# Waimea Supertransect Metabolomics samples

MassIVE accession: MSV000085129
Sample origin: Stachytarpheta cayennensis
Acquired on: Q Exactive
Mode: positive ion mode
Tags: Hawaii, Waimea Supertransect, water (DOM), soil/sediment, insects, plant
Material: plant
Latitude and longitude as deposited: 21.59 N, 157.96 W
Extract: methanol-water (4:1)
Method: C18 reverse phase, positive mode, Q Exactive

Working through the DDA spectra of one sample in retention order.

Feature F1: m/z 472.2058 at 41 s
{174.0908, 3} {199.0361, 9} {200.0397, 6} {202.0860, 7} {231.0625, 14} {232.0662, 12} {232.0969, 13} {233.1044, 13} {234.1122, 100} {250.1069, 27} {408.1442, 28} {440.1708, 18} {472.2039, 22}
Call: Unassigned.

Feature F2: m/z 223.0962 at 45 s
{91.0546, 4} [C7H7+] {103.0545, 15} [C8H7+] {123.0804, 8} [C8H11O+] {131.0490, 86} [C9H7O+] {159.0438, 64} [C10H7O2+] {163.0387, 5} [C9H7O3+] {163.0751, 7} [C10H11O2+] {177.0543, 100} [C10H9O3+] {191.0340, 6} {191.0699, 66} [C11H11O3+] {205.0491, 6} {223.0960, 19} [C12H15O4+ (precursor)]
Call: Composition C12H15O4+; not identified further. Estimated probability 1.00.

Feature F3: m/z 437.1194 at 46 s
{131.0498, 3} {159.0442, 6} [C10H7O2+] {171.0415, 3} {177.0544, 12} [C10H9O3+] {189.0543, 4} {191.0700, 19} [C11H11O3+] {197.0208, 33} [C10H6NaO3+] {198.0285, 75} [C10H7NaO3+•] {199.0361, 10} [C10H8NaO3+] {201.0526, 4} [C10H10NaO3+] {202.0599, 8} {208.0967, 5} {213.0518, 7} [C11H10NaO3+] {215.0314, 16} [C10H8NaO4+] {217.0832, 8} [C11H14NaO3+] {223.0961, 14} [C12H15O4+] {229.0468, 30} [C11H10NaO4+] {230.0547, 17} [C11H11NaO4+•] {231.0625, 10} [C11H12NaO4+] {245.0781, 29} [C12H14NaO4+] {261.0734, 14} [C12H14NaO5+] {333.1133, 4} {345.0728, 5} [C19H14NaO5+] {361.1048, 21} [C20H18NaO5+] {365.1354, 26} [C20H22NaO5+] {373.0677, 78} {377.0999, 11} [C20H18NaO6+] {393.1299, 6} {405.0950, 100} [C21H18NaO7+] {437.1220, 93} [C22H22NaO8+ (precursor)]
Call: C22H22NaO8+; most likely C22H22O8 as [M+Na]+. No structure assigned. Estimated probability 0.93.

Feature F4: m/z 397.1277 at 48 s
{119.0856, 4} {131.0491, 9} [C9H7O+] {159.0439, 51} [C10H7O2+] {189.0544, 18} [C11H9O3+] {190.0622, 3} {191.0700, 100} [C11H11O3+] {365.1013, 8} [C21H17O6+] {397.1277, 4} [C22H21O7+ (precursor)]
Call: Composition C22H21O7+; not identified further. Estimated probability 0.99.

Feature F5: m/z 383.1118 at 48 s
{119.0855, 3} {131.0491, 10} [C9H7O+] {147.0439, 8} [C9H7O2+] {148.0517, 4} {159.0439, 46} [C10H7O2+] {175.0388, 22} [C10H7O3+] {176.0466, 40} [C10H8O3+•] {177.0544, 6} [C10H9O3+] {189.0546, 5} [C11H9O3+] {190.0623, 13} [C11H10O3+•] {191.0701, 100} [C11H11O3+] {192.0779, 6} {193.0493, 4} {221.0959, 4} [C16H13O+] {249.0909, 7} [C17H13O2+] {277.0856, 11} [C18H13O3+] {289.0853, 4} {305.0803, 25} [C19H13O4+] {323.0905, 4} {333.0752, 9} [C20H13O5+] {337.1062, 5} {351.0857, 4} {365.1013, 16} [C21H17O6+] {383.1120, 13} [C21H19O7+ (precursor)]
Call: Composition C21H19O7+; not identified further. Estimated probability 1.00.

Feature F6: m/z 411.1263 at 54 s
{159.0440, 5} [C10H7O2+] {177.0548, 4} {189.0544, 53} [C11H9O3+] {191.0700, 14} [C11H11O3+] {199.0364, 39} [C10H8NaO3+] {203.0521, 47} [C6H12NaO6+] {203.0681, 6} [C10H12NaO3+] {213.0520, 7} [C11H10NaO3+] {231.0624, 100} [C11H12NaO4+] {411.1260, 26} [C17H24NaO10+ (precursor)]
Call: C17H24NaO10+; most likely C17H24O10 as [M+Na]+. No structure assigned. Class: Prenol lipids. Estimated probability 0.97.
Ranked candidates for C17H24O10 [M+Na]+: COC(=O)C1=COC(OC2OC(CO)C(O)C(O)C2O)C2C1=CCC2(C)O 0.06; Geniposide, COC(=O)C1=COC(OC2OC(CO)C(O)C(O)C2O)C2C(CO)=CCC12 0.04; none of these 0.90

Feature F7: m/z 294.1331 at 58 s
{87.0445, 21} [C4H7O2+] {158.0599, 11} [C10H8NO+] {176.0704, 2} {190.0859, 15} [C11H12NO2+] {208.0966, 45} [C11H14NO3+] {294.1330, 100} [C15H20NO5+ (precursor)]
Call: Composition C15H20NO5+; not identified further. Estimated probability 0.98.

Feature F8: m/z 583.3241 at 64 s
{199.0364, 39} [C10H8NaO3+] {203.0674, 4} [C10H12NaO3+] {213.0519, 8} [C11H10NaO3+] {231.0625, 100} [C11H12NaO4+] {375.2501, 22} [C21H36NaO4+] {583.3298, 4} [C32H48NaO8+ (precursor)]
Call: Composition C32H48NaO8+; not identified further. Estimated probability 0.91.
